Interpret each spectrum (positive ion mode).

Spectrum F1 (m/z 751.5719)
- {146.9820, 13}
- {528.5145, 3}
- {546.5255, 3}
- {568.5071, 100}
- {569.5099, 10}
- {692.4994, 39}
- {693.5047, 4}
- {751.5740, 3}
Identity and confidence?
C41H81N2NaO6P+; most likely C41H81N2O6P as [M+Na]+. No structure assigned. Likely class: Sphingolipids. Retention time: 18.5 min.
Peaks: 751.5740 = C41H81N2NaO6P+ precursor; 692.4994 = C38H72NNaO6P+; 568.5071 = C36H67NNaO2+; 146.9820 = C2H5NaO4P+

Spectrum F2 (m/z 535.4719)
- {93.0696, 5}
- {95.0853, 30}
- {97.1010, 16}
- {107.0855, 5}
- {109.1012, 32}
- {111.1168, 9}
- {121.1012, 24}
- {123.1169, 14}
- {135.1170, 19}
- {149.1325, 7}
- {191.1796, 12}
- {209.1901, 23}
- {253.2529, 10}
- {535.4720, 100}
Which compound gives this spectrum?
The ion is C34H63O4+. Likely class: Glycerolipids. Retention time: 13.7 min.
Peaks: 535.4720 = C34H63O4+ precursor; 253.2529 = C17H33O+; 209.1901 = C14H25O+; 191.1796 = C14H23+; 149.1325 = C11H17+; 135.1170 = C10H15+; 123.1169 = C9H15+; 121.1012 = C9H13+; 111.1168 = C8H15+; 109.1012 = C8H13+; 107.0855 = C8H11+; 97.1010 = C7H13+; 95.0853 = C7H11+; 93.0696 = C7H9+

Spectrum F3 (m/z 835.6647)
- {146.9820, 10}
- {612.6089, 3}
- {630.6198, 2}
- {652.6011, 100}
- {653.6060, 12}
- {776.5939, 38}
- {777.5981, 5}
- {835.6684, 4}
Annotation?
[M+Na]+ of SM 42:2;O2, C47H93N2O6P. Retention time: 23.3 min.
Peaks: 835.6684 = C47H93N2NaO6P+ precursor; 776.5939 = C44H84NNaO6P+; 652.6011 = C42H79NNaO2+; 146.9820 = C2H5NaO4P+

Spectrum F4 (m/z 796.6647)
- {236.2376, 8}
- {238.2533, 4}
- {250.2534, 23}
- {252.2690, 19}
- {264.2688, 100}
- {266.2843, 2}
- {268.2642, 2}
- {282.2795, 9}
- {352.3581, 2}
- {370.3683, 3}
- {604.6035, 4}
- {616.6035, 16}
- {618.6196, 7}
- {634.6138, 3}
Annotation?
Lipid: HexCer 18:1;O2/23:1 (C47H89NO8, [M+H]+). Double-bond positions are not determined. Retention time: 23.7 min.
Peaks: 618.6196 = C41H80NO2+; 616.6035 = C41H78NO2+; 282.2795 = C18H36NO+; 264.2688 = C18H34N+; 252.2690 = C17H34N+; 250.2534 = C17H32N+; 238.2533 = C16H32N+; 236.2376 = C16H30N+

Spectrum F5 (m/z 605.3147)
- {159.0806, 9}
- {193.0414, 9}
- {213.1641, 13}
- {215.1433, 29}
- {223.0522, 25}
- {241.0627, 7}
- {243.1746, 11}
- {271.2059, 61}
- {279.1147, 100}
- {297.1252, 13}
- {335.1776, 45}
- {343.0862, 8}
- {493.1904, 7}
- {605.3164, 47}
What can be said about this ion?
C33H50O6P2, seen as [M+H]+. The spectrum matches Bis (2,4-di-tert-butylphenyl) pentaerythritol diphosphite, CC(C)(C)c1ccc(OP2OCC3(CO2)COP(Oc2ccc(C(C)(C)C)cc2C(C)(C)C)OC3)c(C(C)(C)C)c1 (MSI level 2). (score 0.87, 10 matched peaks). Retention time: 20.4 min.
Peaks: 605.3164 = C33H51O6P2+ precursor; 335.1776 = C19H28O3P+; 279.1147 = C15H20O3P+; 271.2059 = C19H27O+; 243.1746 = C17H23O+; 223.0522 = C11H12O3P+; 215.1433 = C15H19O+; 213.1641 = C16H21+; 159.0806 = C11H11O+

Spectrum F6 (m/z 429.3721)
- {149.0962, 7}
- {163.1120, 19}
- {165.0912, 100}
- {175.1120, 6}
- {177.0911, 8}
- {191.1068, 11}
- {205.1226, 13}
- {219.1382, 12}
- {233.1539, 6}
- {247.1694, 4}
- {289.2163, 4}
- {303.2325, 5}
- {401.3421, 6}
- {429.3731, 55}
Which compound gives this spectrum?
The ion is C29H49O2+. Likely class: Prenol lipids. Retention time: 15.9 min.
Peaks: 429.3731 = C29H49O2+ precursor; 401.3421 = C27H45O2+; 303.2325 = C20H31O2+; 289.2163 = C19H29O2+; 247.1694 = C16H23O2+; 233.1539 = C15H21O2+; 219.1382 = C14H19O2+; 205.1226 = C13H17O2+; 191.1068 = C12H15O2+; 177.0911 = C11H13O2+; 175.1120 = C12H15O+; 165.0912 = C10H13O2+; 163.1120 = C11H15O+; 149.0962 = C10H13O+

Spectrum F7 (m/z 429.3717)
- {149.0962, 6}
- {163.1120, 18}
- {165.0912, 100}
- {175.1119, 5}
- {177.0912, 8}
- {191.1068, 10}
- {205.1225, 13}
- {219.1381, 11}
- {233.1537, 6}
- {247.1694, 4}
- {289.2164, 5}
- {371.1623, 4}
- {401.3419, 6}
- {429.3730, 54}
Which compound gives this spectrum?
The ion is C29H49O2+. Likely class: Prenol lipids. Retention time: 15.4 min.
Peaks: 429.3730 = C29H49O2+ precursor; 401.3419 = C27H45O2+; 289.2164 = C19H29O2+; 247.1694 = C16H23O2+; 233.1537 = C15H21O2+; 219.1381 = C14H19O2+; 205.1225 = C13H17O2+; 191.1068 = C12H15O2+; 177.0912 = C11H13O2+; 175.1119 = C12H15O+; 165.0912 = C10H13O2+; 163.1120 = C11H15O+; 149.0962 = C10H13O+

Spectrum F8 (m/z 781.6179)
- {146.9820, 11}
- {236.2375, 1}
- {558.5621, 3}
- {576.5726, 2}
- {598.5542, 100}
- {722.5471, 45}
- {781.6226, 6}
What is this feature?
C43H87N2NaO6P+; most likely C43H87N2O6P as [M+Na]+. No structure assigned. Likely class: Sphingolipids. Retention time: 22.0 min.
Peaks: 781.6226 = C43H87N2NaO6P+ precursor; 722.5471 = C40H78NNaO6P+; 598.5542 = C38H73NNaO2+; 146.9820 = C2H5NaO4P+

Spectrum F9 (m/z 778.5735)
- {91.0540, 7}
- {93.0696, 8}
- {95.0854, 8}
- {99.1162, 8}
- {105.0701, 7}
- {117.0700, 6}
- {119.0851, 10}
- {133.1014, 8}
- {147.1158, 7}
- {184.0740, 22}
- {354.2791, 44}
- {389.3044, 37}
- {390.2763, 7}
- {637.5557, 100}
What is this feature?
The ion is C45H81NO7P+. Likely class: Glycerophospholipids. Retention time: 21.8 min.
Peaks: 637.5557 = C43H73O3+; 390.2763 = C20H41NO4P+; 389.3044 = C25H41O3+; 354.2791 = C24H36NO+; 184.0740 = C5H15NO4P+; 133.1014 = C10H13+; 119.0851 = C9H11+; 117.0700 = C9H9+; 105.0701 = C8H9+; 99.1162 = C7H15+; 95.0854 = C7H11+; 93.0696 = C7H9+; 91.0540 = C7H7+

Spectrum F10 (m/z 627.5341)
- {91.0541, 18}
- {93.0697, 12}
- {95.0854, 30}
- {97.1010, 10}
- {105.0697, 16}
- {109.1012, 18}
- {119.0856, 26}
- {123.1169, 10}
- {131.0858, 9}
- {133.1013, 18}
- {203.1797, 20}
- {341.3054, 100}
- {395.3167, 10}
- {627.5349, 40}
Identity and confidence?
The ion is C41H71O4+. Likely class: Glycerolipids. Retention time: 17.2 min.
Peaks: 627.5349 = C41H71O4+ precursor; 395.3167 = C24H43O4+; 341.3054 = C21H41O3+; 203.1797 = C15H23+; 133.1013 = C10H13+; 131.0858 = C10H11+; 123.1169 = C9H15+; 119.0856 = C9H11+; 109.1012 = C8H13+; 105.0697 = C8H9+; 97.1010 = C7H13+; 95.0854 = C7H11+; 93.0697 = C7H9+; 91.0541 = C7H7+

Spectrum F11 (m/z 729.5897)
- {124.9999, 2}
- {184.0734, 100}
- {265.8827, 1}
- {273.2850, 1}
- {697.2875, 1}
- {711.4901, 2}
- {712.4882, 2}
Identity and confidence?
Fragments are those of a sphingomyelin. Mass fits SM 36:2;O2, C41H81N2O6P, as [M+H]+. Sum composition; the individual chains are not resolved. Retention time: 18.5 min.
Peaks: 184.0734 = C5H15NO4P+

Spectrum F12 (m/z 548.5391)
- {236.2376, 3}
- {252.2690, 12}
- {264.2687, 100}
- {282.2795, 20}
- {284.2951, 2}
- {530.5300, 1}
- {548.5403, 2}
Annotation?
Lipid: Cer 18:1;O2/18:0 (C36H71NO3, [M+H-H2O]+). Retention time: 22.4 min.
Peaks: 548.5403 = C36H70NO2+ precursor; 282.2795 = C18H36NO+; 264.2687 = C18H34N+; 252.2690 = C17H34N+

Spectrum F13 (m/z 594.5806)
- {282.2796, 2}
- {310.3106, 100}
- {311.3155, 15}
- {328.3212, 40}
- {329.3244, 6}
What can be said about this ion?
C38H76NO3+; most likely C38H75NO3 as [M+H]+. No structure assigned. Likely class: Fatty Acyls. Retention time: 24.3 min.
Peaks: 328.3212 = C20H42NO2+; 310.3106 = C20H40NO+
Chance of each structure for C38H75NO3 [M+H]+: 2-(octadecanoylamino)ethyl octadecanoate, CCCCCCCCCCCCCCCCCC(=O)NCCOC(=O)CCCCCCCCCCCCCCCCC 18%; N-(2-hydroxyethyl)-N-octadecanoyloctadecanamide, CCCCCCCCCCCCCCCCCC(=O)N(CCO)C(=O)CCCCCCCCCCCCCCCCC 3%; none of these 79%

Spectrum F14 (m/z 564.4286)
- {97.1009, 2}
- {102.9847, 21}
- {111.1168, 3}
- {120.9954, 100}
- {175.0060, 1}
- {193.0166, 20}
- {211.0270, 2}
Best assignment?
The ion is C30H62NO6S+. Retention time: 16.8 min.
Peaks: 193.0166 = C6H9O5S+; 120.9954 = C3H5O3S+; 102.9847 = C3H3O2S+

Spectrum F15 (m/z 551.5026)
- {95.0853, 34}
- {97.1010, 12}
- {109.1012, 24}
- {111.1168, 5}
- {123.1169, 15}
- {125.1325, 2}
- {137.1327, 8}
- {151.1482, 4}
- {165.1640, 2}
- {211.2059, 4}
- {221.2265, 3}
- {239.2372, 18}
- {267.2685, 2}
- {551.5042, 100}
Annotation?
The ion is C35H67O4+. Likely class: Glycerolipids. Retention time: 23.1 min.
Peaks: 551.5042 = C35H67O4+ precursor; 267.2685 = C18H35O+; 239.2372 = C16H31O+; 221.2265 = C16H29+; 211.2059 = C14H27O+; 165.1640 = C12H21+; 151.1482 = C11H19+; 137.1327 = C10H17+; 125.1325 = C9H17+; 123.1169 = C9H15+; 111.1168 = C8H15+; 109.1012 = C8H13+; 97.1010 = C7H13+; 95.0853 = C7H11+

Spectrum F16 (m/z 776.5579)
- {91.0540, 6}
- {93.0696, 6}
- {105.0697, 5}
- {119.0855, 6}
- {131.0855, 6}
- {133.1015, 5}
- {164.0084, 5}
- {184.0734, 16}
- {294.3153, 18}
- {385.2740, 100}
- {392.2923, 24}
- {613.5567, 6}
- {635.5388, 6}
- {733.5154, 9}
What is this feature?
The ion is C45H79NO7P+. Likely class: Glycerophospholipids. Retention time: 21.6 min.
Peaks: 733.5154 = C43H74O7P+; 613.5567 = C41H73O3+; 392.2923 = C20H43NO4P+; 385.2740 = C25H37O3+; 294.3153 = C20H40N+; 184.0734 = C5H15NO4P+; 133.1015 = C10H13+; 131.0855 = C10H11+; 119.0855 = C9H11+; 105.0697 = C8H9+; 93.0696 = C7H9+; 91.0540 = C7H7+

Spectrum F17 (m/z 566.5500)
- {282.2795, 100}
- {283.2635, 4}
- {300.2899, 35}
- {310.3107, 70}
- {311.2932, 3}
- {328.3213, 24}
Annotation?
C36H72NO3+; most likely C36H71NO3 as [M+H]+. No structure assigned. Likely class: Fatty Acyls. Retention time: 23.4 min.
Peaks: 328.3213 = C20H42NO2+; 310.3107 = C20H40NO+; 300.2899 = C18H38NO2+; 282.2795 = C18H36NO+
Chance of each structure for C36H71NO3 [M+H]+: N-hexadecanoyl-N-(2-hydroxyethyl)octadecanamide, CCCCCCCCCCCCCCCCCC(=O)N(CCO)C(=O)CCCCCCCCCCCCCCC 6%; CCCCCCCCCCCCCCCCCC(=O)NCCOC(=O)CCCCCCCCCCCCCCC (in silico) 3%; CCCCCCCCCCCCCCCCCC(=O)OCCNC(=O)CCCCCCCCCCCCCCC (in silico) 3%; none of these 88%

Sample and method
Source: Homo sapiens
MS platform: LTQ Velos ETD
This injection: method: LC-MS/MS lipidomics, positive mode; material: cerebrospinal fluid; clinical group: reference population, no known metabolic disease
Data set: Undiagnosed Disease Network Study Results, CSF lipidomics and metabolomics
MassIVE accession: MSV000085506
